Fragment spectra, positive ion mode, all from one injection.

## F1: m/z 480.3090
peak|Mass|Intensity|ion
1|308.297|15.5|
2|309.298|4.3|
3|339.290|100.0|C21H39O3+
4|340.293|25.4|
Result: [M+H]+ of LPE 18:1, C23H46NO7P (rule-based lipid annotation). Retention 427 s.

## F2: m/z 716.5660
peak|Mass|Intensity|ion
1|184.072|5.6|
2|252.268|17.8|C17H34N+
3|264.268|100.0|C18H34N+
4|265.272|18.5|
5|272.258|4.8|C16H34NO2+
6|282.279|13.5|C18H36NO+
7|506.493|9.0|C33H64NO2+
8|518.494|28.9|C34H64NO2+
9|519.498|14.0|
10|520.507|6.7|C34H66NO2+
11|536.504|22.7|C34H66NO3+
12|537.508|8.0|
13|572.474|4.4|
14|698.554|9.4|C40H76NO8+ (loss of H2O)
15|699.562|5.0|
Result: Ion C40H78NO9+, likely [M+H]+ of C40H77NO9; structure open. Likely class: Sphingolipids. Retention 616 s.

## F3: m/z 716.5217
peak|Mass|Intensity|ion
1|109.100|4.3|C8H13+
2|175.152|5.1|
3|184.072|16.1|C9H12O4+•
4|239.234|6.7|
5|263.238|6.3|C18H31O+
6|264.236|4.5|
7|282.277|6.5|
8|306.277|9.4|
9|379.740|4.8|
10|573.495|10.6|
11|575.502|100.0|C37H67O4+
12|576.510|39.0|C33H71NO4P+
13|577.520|49.0|C37H69O4+
14|578.517|8.6|
15|579.521|4.6|
Result: Ion formula C39H75NO8P+; adduct and structure open. Likely class: Glycerophospholipids. Retention 567 s.

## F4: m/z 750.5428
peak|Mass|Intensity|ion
1|95.087|6.3|
2|184.072|100.0|C5H15NO4P+
3|185.078|8.2|
4|203.180|5.2|
5|337.275|5.5|
6|361.273|49.6|C23H37O3+
7|362.275|12.0|
8|387.286|10.6|
9|390.278|9.7|C27H36NO+
10|575.502|48.6|C37H67O4+
11|576.510|21.0|C33H71NO4P+
12|577.511|6.0|
13|606.558|5.7|
14|609.525|7.7|C41H69O3+
15|610.521|4.6|C40H68NO3+
16|747.521|4.7|
17|747.589|4.7|
18|748.626|4.5|
Result: Ion formula C43H77NO7P+; adduct and structure open. Likely class: Glycerophospholipids. Retention 598 s.

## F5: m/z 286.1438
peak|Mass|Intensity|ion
1|115.054|19.8|C9H7+
2|135.044|38.5|C8H7O2+
3|143.050|24.2|
4|171.043|19.6|C11H7O2+
5|173.061|9.5|
6|201.055|100.0|C12H9O3+ (loss of C5H11N)
7|202.058|7.0|
8|286.145|12.4|precursor
Result: Level 2: Piperine | C17H19NO3 | [M+H]+ | O=C(C=CC=Cc1ccc2c(c1)OCO2)N1CCCCC1. Class: Alkaloids and derivatives. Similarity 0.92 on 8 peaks. Retention 363 s.

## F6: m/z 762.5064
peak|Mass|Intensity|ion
1|184.073|82.7|C5H15NO4P+
2|185.075|11.6|
3|237.221|6.2|C16H29O+
4|354.279|5.2|C24H36NO+
5|575.502|10.6|C37H67O4+
6|619.472|7.9|C41H63O4+
7|620.476|5.4|
8|621.489|100.0|C41H65O4+
9|622.492|54.6|
10|623.494|10.3|
11|759.576|8.8|
12|760.564|4.2|
Result: Ion formula C43H73NO8P+; adduct and structure open. Likely class: Glycerophospholipids. Retention 611 s.

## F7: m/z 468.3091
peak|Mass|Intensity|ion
1|104.107|20.1|C5H14NO+
2|124.998|6.8|
3|184.073|100.0|C5H15NO4P+
4|185.077|4.7|
5|285.243|5.8|C17H33O3+
6|450.300|4.9|
7|468.306|17.8|precursor
Result: lysophosphatidylcholine; LPC 14:0; C22H46NO7P; [M+H]+. Retention 384 s.

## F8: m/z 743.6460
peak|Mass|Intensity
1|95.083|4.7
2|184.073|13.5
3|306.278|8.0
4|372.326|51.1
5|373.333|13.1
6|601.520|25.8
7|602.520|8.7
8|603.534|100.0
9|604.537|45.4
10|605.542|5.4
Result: Not annotated. Retention 576 s.

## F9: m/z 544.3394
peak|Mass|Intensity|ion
1|86.097|7.4|C5H12N+
2|104.108|22.8|C5H14NO+
3|124.999|7.9|C2H6O4P+
4|184.073|100.0|C5H15NO4P+
5|185.076|7.4|
6|258.112|5.9|C15H16NO3+
7|483.243|8.1|
8|526.325|5.2|
9|544.347|32.5|
Result: Fragments are those of a lysophosphatidylcholine. Mass fits LPC 20:4, C28H50NO7P, as [M+H]+. Retention 413 s.

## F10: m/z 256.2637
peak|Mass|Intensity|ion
1|69.068|2.7|
2|70.066|10.4|C4H8N+
3|83.085|7.0|C6H11+
4|84.080|19.2|C5H10N+
5|85.102|3.4|
6|95.086|4.1|C7H11+
7|96.080|3.0|C6H10N+
8|97.101|3.2|C7H13+
9|98.100|3.6|
10|112.112|3.4|C7H14N+
11|168.175|1.8|C11H22N+ (loss of C5H12O)
12|182.191|2.1|C12H24N+ (loss of C4H10O)
13|210.218|3.6|
14|224.237|3.0|C15H30N+ (loss of CH4O)
15|238.253|22.9|C16H32N+ (loss of H2O)
16|239.260|3.5|
17|256.264|100.0|precursor
Result: Ion formula C16H34NO+; adduct and structure open. Retention 552 s.

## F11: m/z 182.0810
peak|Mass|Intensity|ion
1|91.054|100.0|C7H7+ benzyl/tropylium
2|92.059|4.7|
3|95.048|42.4|C6H7O+ (loss of C3H5NO2)
4|103.055|4.8|C8H7+ (loss of CH5NO3)
5|105.045|12.3|
6|107.049|19.5|C7H7O+ hydroxybenzyl
7|109.065|6.2|C7H9O+ (loss of C2H3NO2)
8|118.064|11.0|C8H8N+ (loss of CH2O2 + H2O)
9|119.049|70.5|C8H7O+ (loss of CH5NO2)
10|120.053|4.5|
11|123.044|61.1|C7H7O2+ (loss of C2H5NO)
12|124.048|4.5|
13|136.075|99.4|C8H10NO+ tyrosine immonium
14|137.078|6.0|
15|147.045|11.0|
Result: Neutral formula C9H11NO3 ([M+H]+); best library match Tyrosine, SMILES c1(O)ccc(CC(N)C(=O)O)cc1. (Organic acids and derivatives > Carboxylic acids and derivatives). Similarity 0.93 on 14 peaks. Retention 21 s.

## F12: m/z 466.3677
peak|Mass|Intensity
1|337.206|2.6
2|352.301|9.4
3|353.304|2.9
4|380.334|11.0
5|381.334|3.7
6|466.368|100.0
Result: No annotation. Retention 516 s.

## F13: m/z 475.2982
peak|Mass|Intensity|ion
1|251.047|77.4|C12H12O4P+
2|252.050|16.6|
3|307.110|81.8|C16H20O4P+
4|308.112|26.4|
5|309.114|4.3|
6|363.172|100.0|C20H28O4P+
7|364.176|22.6|
8|365.169|4.4|
9|419.234|5.3|C24H36O4P+ (loss of C4H8)
Result: Ion C28H44O4P+, likely [M+H]+ of C28H43O4P; structure open. Likely class: Organic phosphoric acids and derivatives. Retention 498 s.
Possible structures for C28H43O4P [M+H]+ (probability): 0.30 bis(2,4-ditert-butylphenyl) hydrogen phosphate, CC(C)(C)c1ccc(OP(=O)(O)Oc2ccc(C(C)(C)C)cc2C(C)(C)C)c(C(C)(C)C)c1 | 0.07 bis(2,6-ditert-butylphenyl) hydrogen phosphate, CC(C)(C)c1cccc(C(C)(C)C)c1OP(=O)(O)Oc1c(C(C)(C)C)cccc1C(C)(C)C | 0.04 CC(C)(C)CC(C)(C)c1ccc(OP(=O)(O)Oc2ccc(C(C)(C)CC(C)(C)C)cc2)cc1 | 0.03 bis(3,5-ditert-butylphenyl) hydrogen phosphate, CC(C)(C)c1cc(OP(=O)(O)Oc2cc(C(C)(C)C)cc(C(C)(C)C)c2)cc(C(C)(C)C)c1 | 0.56 none of these

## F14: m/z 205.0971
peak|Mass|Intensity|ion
1|91.054|6.8|C7H7+
2|115.054|18.2|C9H7+ (loss of C2H6N2O2)
3|117.058|15.5|C8H7N+•
4|118.065|93.8|C8H8N+ (loss of C3H5NO2)
5|119.067|4.9|
6|130.065|20.6|C9H8N+ indolylmethyl (quinolinium)
7|132.080|36.1|C9H10N+ (loss of C2H3NO2)
8|142.065|27.0|C10H8N+ (loss of CH5NO2)
9|143.072|45.9|C10H9N+•
10|144.081|48.1|C10H10N+ (loss of CH3NO2)
11|145.084|5.6|
12|146.059|100.0|C9H8NO+ (loss of C2H5NO)
13|147.063|7.9|
14|155.061|5.0|
15|159.091|16.0|C10H11N2+ tryptophan immonium
16|170.060|19.0|C11H8NO+ (loss of H2O + NH3)
17|188.070|19.0|C11H10NO2+ (loss of NH3)
Result: Level 2: Tryptophan | C11H12N2O2 | [M+H]+ | NC(Cc1c[nH]c2ccccc12)C(=O)O. (Organoheterocyclic compounds / Indoles and derivatives). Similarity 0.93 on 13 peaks. Retention 51 s.

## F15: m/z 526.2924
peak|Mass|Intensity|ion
1|67.054|4.2|C5H7+
2|95.084|4.6|
3|105.069|6.0|
4|107.082|4.7|
5|119.085|9.2|C9H11+
6|121.100|9.0|C9H13+
7|129.072|4.7|
8|131.084|9.6|
9|133.101|13.2|C10H13+
10|135.114|4.7|
11|145.102|9.6|
12|147.115|6.4|
13|159.120|4.1|
14|186.080|4.6|
15|354.282|4.7|
16|385.273|100.0|C25H37O3+
17|386.277|31.2|
18|387.268|4.1|
Result: Fragments are those of a lysophosphatidylethanolamine. Mass fits LPE 22:6, C27H44NO7P, as [M+H]+. Retention 404 s.

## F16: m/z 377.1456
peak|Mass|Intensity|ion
1|172.086|19.8|C10H10N3+
2|200.082|5.9|C11H10N3O+
3|216.074|12.3|C8H12N2O5+•
4|223.157|4.1|
5|243.088|100.0|C12H11N4O2+
6|244.090|15.3|
7|377.143|30.1|precursor
Result: C17H20N4O6, [M+H]+: Riboflavin or an isomer (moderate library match). Cc1cc2nc3c(O)nc(=O)nc-3n(CC(O)C(O)C(O)CO)c2cc1C. Belongs to Organoheterocyclic compounds > Pteridines and derivatives. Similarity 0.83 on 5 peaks. Retention 198 s.

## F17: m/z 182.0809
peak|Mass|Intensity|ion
1|91.055|90.4|C7H7+ benzyl/tropylium
2|92.057|8.2|
3|95.049|42.3|C6H7O+ (loss of C3H5NO2)
4|103.055|11.9|C8H7+ (loss of CH5NO3)
5|105.045|19.8|
6|107.049|23.1|C7H7O+ hydroxybenzyl
7|109.068|5.1|
8|118.065|14.7|C8H8N+ (loss of CH2O2 + H2O)
9|119.048|54.2|C8H7O+ (loss of CH5NO2)
10|123.043|76.1|C7H7O2+ (loss of C2H5NO)
11|124.052|5.8|
12|136.075|100.0|C8H10NO+ tyrosine immonium
13|137.078|8.9|
14|147.044|4.6|C9H7O2+ (loss of H2O + NH3)
15|165.055|6.3|C9H9O3+ (loss of NH3)
Result: Neutral formula C9H11NO3 ([M+H]+); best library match Tyrosine, SMILES NC(Cc1ccc(O)cc1)C(=O)O. Compound class: Organic acids and derivatives > Carboxylic acids and derivatives. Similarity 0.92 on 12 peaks. Retention 20 s.

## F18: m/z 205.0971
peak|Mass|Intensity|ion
1|91.054|9.3|C7H7+
2|115.054|16.9|C9H7+ (loss of C2H6N2O2)
3|117.058|15.0|
4|118.065|100.0|C8H8N+ (loss of C3H5NO2)
5|119.068|8.3|
6|130.065|19.7|C9H8N+ indolylmethyl (quinolinium)
7|132.080|35.3|C9H10N+ (loss of C2H3NO2)
8|142.065|23.4|C10H8N+ (loss of CH5NO2)
9|143.073|54.7|C10H9N+•
10|144.080|44.1|C10H10N+ (loss of CH3NO2)
11|146.059|95.2|C9H8NO+ (loss of C2H5NO)
12|147.063|7.1|
13|155.060|5.5|
14|159.091|14.4|C10H11N2+ tryptophan immonium
15|170.060|18.2|C11H8NO+ (loss of H2O + NH3)
16|188.071|14.0|C11H10NO2+ (loss of NH3)
Result: C11H12N2O2, seen as [M+H]+. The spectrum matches Tryptophan, NC(Cc1c[nH]c2ccccc12)C(=O)O (MSI level 2). Class: Indoles and derivatives. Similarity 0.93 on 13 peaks. Retention 56 s.

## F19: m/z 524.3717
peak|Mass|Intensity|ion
1|104.107|21.0|C5H14NO+
2|125.000|6.0|C2H6O4P+
3|184.073|100.0|C5H15NO4P+
4|185.076|6.8|
5|341.306|4.8|C21H41O3+
6|506.361|5.0|C26H53NO6P+ (loss of H2O)
7|524.372|24.6|precursor
Result: [M+H]+ of LPC 18:0, C26H54NO7P (rule-based lipid annotation). Retention 459 s.

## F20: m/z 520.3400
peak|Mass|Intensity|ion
1|86.097|4.4|C5H12N+
2|104.107|22.9|C5H14NO+
3|124.999|6.5|C2H6O4P+
4|184.073|100.0|C5H15NO4P+
5|185.076|7.0|
6|502.329|4.2|C26H49NO6P+ (loss of H2O)
7|520.339|17.8|precursor
Result: Level 3: LPC 18:2 | C26H50NO7P | [M+H]+. Retention 410 s.

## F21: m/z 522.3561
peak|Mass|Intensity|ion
1|86.097|4.4|C5H12N+
2|104.107|21.5|C5H14NO+
3|124.999|6.8|C2H6O4P+
4|184.073|100.0|C5H15NO4P+
5|185.076|6.2|
6|339.290|4.2|C21H39O3+
7|504.346|4.2|C26H51NO6P+ (loss of H2O)
8|522.356|18.9|precursor
Result: Lipid: LPC 18:1 (C26H52NO7P, [M+H]+). The chain is known only by its carbons and double bonds. Retention 433 s.

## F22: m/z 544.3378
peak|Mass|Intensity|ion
1|86.096|9.1|C5H12N+
2|104.106|19.5|C5H14NO+
3|121.102|5.1|C9H13+
4|124.998|4.5|
5|146.980|90.1|
6|164.992|9.2|C2H7NaO5P+
7|184.073|100.0|
8|185.078|4.4|
9|240.099|5.5|
10|339.290|68.9|C21H39O3+
11|340.292|20.4|
12|369.213|9.2|
13|485.263|55.2|C23H43NaO7P+ (loss of C3H9N)
14|486.268|16.0|
15|505.207|8.7|
16|523.211|11.4|
17|541.319|6.0|
18|544.337|28.4|precursor
Result: Ion formula C26H52NNaO7P+; adduct and structure open. Likely class: Glycerophospholipids. Retention 426 s.

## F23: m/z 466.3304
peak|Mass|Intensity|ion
1|155.013|5.9|
2|294.271|4.1|
3|294.315|100.0|C20H40N+
4|295.320|16.3|
5|312.328|25.3|
6|313.328|5.5|
7|392.292|7.4|C20H43NO4P+ (loss of C3H6O2)
8|448.313|5.0|
9|466.328|7.9|precursor
Result: Ion C23H49NO6P+, likely [M+H]+ of C23H48NO6P; structure open. Likely class: Glycerophospholipids. Retention 469 s.
Possible structures for C23H48NO6P [M+H]+ (probability): 0.09 CCCCCCCCC=CCCCCCCCCNCCOP(=O)(O)OCC(O)CO (in silico) | 0.91 none of these

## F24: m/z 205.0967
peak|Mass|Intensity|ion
1|84.961|4.3|
2|115.054|17.2|C9H7+ (loss of C2H6N2O2)
3|117.056|10.3|
4|117.071|6.9|
5|118.065|69.5|C8H8N+ (loss of C3H5NO2)
6|130.065|15.5|C9H8N+ indolylmethyl (quinolinium)
7|132.079|32.5|
8|142.065|17.6|C10H8N+ (loss of CH5NO2)
9|143.073|34.6|C10H9N+•
10|144.080|46.7|C10H10N+ (loss of CH3NO2)
11|146.061|100.0|C9H8NO+ (loss of C2H5NO)
12|147.064|7.5|
13|159.093|10.9|
14|170.059|12.8|
15|188.070|17.6|C11H10NO2+ (loss of NH3)
Result: Level 2: Tryptophan | C11H12N2O2 | [M+H]+ | NC(Cc1c[nH]c2ccccc12)C(=O)O. Compound class: Organoheterocyclic compounds / Indoles and derivatives. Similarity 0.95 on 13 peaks. Retention 50 s.

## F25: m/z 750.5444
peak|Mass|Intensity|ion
1|95.084|6.3|
2|135.115|6.3|
3|184.073|100.0|C5H15NO4P+
4|185.077|8.0|
5|203.178|7.5|
6|292.298|5.8|C20H38N+
7|305.284|7.0|C21H37O+
8|361.273|72.8|C23H37O3+
9|362.278|23.0|
10|387.291|15.4|C28H37N+•
11|390.277|15.4|
12|391.279|5.4|
13|575.505|26.4|
14|576.502|13.4|
15|606.548|10.2|
16|609.529|9.0|
17|748.616|5.2|
18|750.537|5.0|precursor
Result: Ion formula C43H77NO7P+; adduct and structure open. Likely class: Glycerophospholipids. Retention 594 s.

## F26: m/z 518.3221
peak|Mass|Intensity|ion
1|86.097|4.4|C5H12N+
2|104.106|22.4|C5H14NO+
3|146.981|9.6|C2H5NaO4P+
4|184.073|100.0|
5|313.275|13.4|
6|314.277|5.3|
7|459.249|64.7|C21H41NaO7P+ (loss of C3H9N)
8|460.253|16.9|
9|518.322|9.8|precursor
Result: Ion formula C24H50NNaO7P+; adduct and structure open. Likely class: Glycerophospholipids. Retention 424 s.

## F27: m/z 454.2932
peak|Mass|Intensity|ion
1|155.010|4.2|C3H8O5P+
2|282.279|19.6|C18H36NO+
3|313.274|100.0|C19H37O3+
4|314.277|21.5|
Result: [M+H]+ of LPE 16:0, C21H44NO7P (rule-based lipid annotation). Retention 420 s.

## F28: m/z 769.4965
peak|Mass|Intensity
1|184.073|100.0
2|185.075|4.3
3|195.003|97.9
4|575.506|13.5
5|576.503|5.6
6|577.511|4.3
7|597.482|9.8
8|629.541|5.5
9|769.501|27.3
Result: Not annotated. Retention 614 s.

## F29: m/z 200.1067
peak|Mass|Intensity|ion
1|91.054|16.6|C7H7+
2|106.066|19.2|
3|107.072|13.9|
4|108.044|16.1|C6H6NO+ (loss of C7H8)
5|109.052|100.0|C6H7NO+•
6|128.061|17.7|C10H8+•
7|130.066|11.1|
8|142.064|9.4|C10H8N+ (loss of C3H6O)
9|143.083|9.0|
10|154.065|51.5|C11H8N+ (loss of C2H6O)
11|155.072|35.1|C11H9N+•
12|156.077|10.8|
13|168.081|15.8|C12H10N+ (loss of CH4O)
14|170.097|19.9|C12H12N+ (loss of CH2O)
15|180.083|8.4|
16|183.067|9.1|
17|198.092|61.7|
18|200.107|27.5|precursor
Result: Ion C13H14NO+, likely [M+H]+ of C13H13NO; structure open. Likely class: Benzene and substituted derivatives. Retention 338 s.
Possible structures for C13H13NO [M+H]+ (probability): 0.21 4-(2-methylanilino)phenol, Cc1ccccc1Nc1ccc(O)cc1 | 0.79 none of these

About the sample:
Source given for the study: food metagenome
Mass spectrometer: maXis
Preparation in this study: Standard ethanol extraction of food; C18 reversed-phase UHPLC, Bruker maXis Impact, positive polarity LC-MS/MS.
Material: Egg_omelet_or_scrambled_egg_from_fast_food_restaurant
Extract: ethanol
Method: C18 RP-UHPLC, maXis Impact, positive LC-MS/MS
Dataset: GFOP - Food - Plate13 complex
Keywords: Global FoodOmics, GFOP, food, complex foods, metabolome, microbiome
